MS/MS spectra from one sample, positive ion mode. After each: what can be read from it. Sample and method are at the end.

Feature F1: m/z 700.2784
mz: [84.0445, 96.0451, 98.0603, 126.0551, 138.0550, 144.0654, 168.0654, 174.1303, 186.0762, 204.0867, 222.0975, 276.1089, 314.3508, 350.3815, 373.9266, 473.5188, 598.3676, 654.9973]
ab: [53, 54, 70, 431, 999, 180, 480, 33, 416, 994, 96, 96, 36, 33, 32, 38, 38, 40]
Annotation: Ion C27H46N3O18+, likely [M+H]+ of C27H45N3O18; structure open. Estimated probability 0.99. RT = 2.4 min.
Ranked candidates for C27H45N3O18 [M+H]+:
  47% CC(=O)NC1C(O)OC(CO)C(OC2OC(CO)C(OC3OC(CO)C(O)C(O)C3NC(C)=O)C(OC(C)C(=O)O)C2NC(C)=O)C1O
  53% not listed
Annotated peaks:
  84.0445: C4H6NO+
  96.0451: C5H6NO+
  98.0603: C5H8NO+
  126.0551: C6H8NO2+
  138.0550: C7H8NO2+
  144.0654: C6H10NO3+
  168.0654: C8H10NO3+
  186.0762: C8H12NO4+
  204.0867: C8H14NO5+
  222.0975: C8H16NO6+
  276.1089: C11H18NO7+

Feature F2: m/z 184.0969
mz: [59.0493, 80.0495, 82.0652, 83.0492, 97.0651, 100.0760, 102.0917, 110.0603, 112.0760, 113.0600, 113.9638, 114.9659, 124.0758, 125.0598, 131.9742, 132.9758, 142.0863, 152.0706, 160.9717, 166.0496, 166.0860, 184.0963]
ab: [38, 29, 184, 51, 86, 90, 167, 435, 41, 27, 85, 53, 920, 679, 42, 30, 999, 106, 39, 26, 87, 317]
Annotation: Ion formula C9H14NO3+; adduct and structure open. Estimated probability 0.99. RT = 2.5 min.
Annotated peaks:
  82.0652: C5H8N+
  83.0492: C5H7O+
  97.0651: C6H9O+
  100.0760: C5H10NO+
  102.0917: C5H12NO+
  110.0603: C6H8NO+
  112.0760: C6H10NO+
  124.0758: C7H10NO+
  125.0598: C7H9O2+
  142.0863: C7H12NO2+
  152.0706: C8H10NO2+
  166.0860: C9H12NO2+
  184.0963: precursor

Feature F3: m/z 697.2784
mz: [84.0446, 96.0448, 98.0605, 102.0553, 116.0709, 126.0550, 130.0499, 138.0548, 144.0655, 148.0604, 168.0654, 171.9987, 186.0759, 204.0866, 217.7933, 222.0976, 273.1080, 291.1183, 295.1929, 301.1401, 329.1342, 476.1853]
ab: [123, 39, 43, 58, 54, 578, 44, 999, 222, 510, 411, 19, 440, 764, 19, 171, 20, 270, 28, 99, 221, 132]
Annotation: Ion C27H45N4O17+, likely [M+H]+ of C27H44N4O17; structure open. Estimated probability 0.92. RT = 2.5 min.
Ranked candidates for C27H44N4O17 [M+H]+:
  36% (NAG)(NAM)-Ae, CC(=O)NC1C(OC2C(CO)OC(O)C(NC(C)=O)C2OC(C)C(=O)NC(C)C(=O)NC(CCC(=O)O)C(=O)O)OC(CO)C(O)C1O
  64% not listed
Annotated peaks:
  84.0446: C4H6NO+
  98.0605: C5H8NO+
  102.0553: C4H8NO2+
  116.0709: C5H10NO2+
  126.0550: C6H8NO2+
  130.0499: C5H8NO3+
  138.0548: C7H8NO2+
  144.0655: C6H10NO3+
  148.0604: C5H10NO4+
  168.0654: C8H10NO3+
  186.0759: C8H12NO4+
  204.0866: C8H14NO5+
  222.0976: C8H16NO6+
  301.1401: C13H21N2O6+

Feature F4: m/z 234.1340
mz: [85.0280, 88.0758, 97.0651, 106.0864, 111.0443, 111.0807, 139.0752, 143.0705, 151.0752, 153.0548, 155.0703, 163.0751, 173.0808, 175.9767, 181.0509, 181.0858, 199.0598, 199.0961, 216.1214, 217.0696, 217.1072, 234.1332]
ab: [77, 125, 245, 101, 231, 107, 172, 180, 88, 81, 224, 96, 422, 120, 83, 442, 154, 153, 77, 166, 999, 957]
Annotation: Ion C10H20NO5+, likely [M+NH4]+ of C10H16O5; structure open. Estimated probability 0.94. RT = 2.5 min.
Annotated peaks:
  85.0280: C4H5O2+
  97.0651: C6H9O+
  111.0443: C6H7O2+
  111.0807: C7H11O+
  139.0752: C8H11O2+
  143.0705: C7H11O3+
  151.0752: C9H11O2+
  153.0548: C8H9O3+
  155.0703: C8H11O3+
  163.0751: C10H11O2+
  173.0808: C8H13O4+
  181.0858: C10H13O3+
  199.0961: C10H15O4+
  217.1072: C10H17O5+
  234.1332: precursor

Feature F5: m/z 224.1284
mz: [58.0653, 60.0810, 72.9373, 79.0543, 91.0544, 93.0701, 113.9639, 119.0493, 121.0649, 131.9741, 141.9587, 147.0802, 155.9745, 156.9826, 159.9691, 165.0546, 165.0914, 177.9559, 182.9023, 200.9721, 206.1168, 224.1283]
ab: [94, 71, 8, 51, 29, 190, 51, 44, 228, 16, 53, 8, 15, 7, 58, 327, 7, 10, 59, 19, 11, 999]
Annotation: Ion formula C12H18NO3+; adduct and structure open. Estimated probability 1.00. RT = 2.5 min.
Annotated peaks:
  58.0653: C3H8N+
  60.0810: C3H10N+
  79.0543: C6H7+
  91.0544: C7H7+
  93.0701: C7H9+
  119.0493: C8H7O+
  121.0649: C8H9O+
  165.0546: C9H9O3+
  224.1283: precursor

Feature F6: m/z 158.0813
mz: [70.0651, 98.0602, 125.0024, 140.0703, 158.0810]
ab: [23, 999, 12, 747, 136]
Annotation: Ion C7H12NO3+, likely [M+H]+ of C7H11NO3; structure open. Estimated probability 0.91. RT = 2.6 min.
Ranked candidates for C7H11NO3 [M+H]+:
  37% (1-methyl-5-oxopyrrolidin-2-yl) acetate, CC(=O)OC1CCC(=O)N1C
  11% 2-oxo-1-pyrrolidinepropionate, O=C(O)CCN1CCCC1=O
  52% not listed
Annotated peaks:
  98.0602: C5H8NO+
  140.0703: C7H10NO2+
  158.0810: precursor

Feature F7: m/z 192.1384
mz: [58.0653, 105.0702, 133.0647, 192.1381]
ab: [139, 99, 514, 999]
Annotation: Ion formula C12H18NO+; adduct and structure open. Estimated probability 0.91. RT = 2.4 min.
Ranked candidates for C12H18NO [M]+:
  30% (4-acetylphenyl)methyl-trimethylazanium, CC(=O)c1ccc(C[N+](C)(C)C)cc1
  70% not listed
Annotated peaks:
  58.0653: C3H8N+
  105.0702: C8H9+
  133.0647: C9H9O+
  192.1381: precursor

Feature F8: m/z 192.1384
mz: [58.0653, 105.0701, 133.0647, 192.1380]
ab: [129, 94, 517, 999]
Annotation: Ion formula C12H18NO+; adduct and structure open. Estimated probability 0.91. RT = 2.5 min.
Ranked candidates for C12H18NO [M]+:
  30% (4-acetylphenyl)methyl-trimethylazanium, CC(=O)c1ccc(C[N+](C)(C)C)cc1
  70% not listed
Annotated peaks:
  58.0653: C3H8N+
  105.0701: C8H9+
  133.0647: C9H9O+
  192.1380: precursor

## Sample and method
Organism listed for the study: Cyanobacteria
MS platform: Q Exactive
Study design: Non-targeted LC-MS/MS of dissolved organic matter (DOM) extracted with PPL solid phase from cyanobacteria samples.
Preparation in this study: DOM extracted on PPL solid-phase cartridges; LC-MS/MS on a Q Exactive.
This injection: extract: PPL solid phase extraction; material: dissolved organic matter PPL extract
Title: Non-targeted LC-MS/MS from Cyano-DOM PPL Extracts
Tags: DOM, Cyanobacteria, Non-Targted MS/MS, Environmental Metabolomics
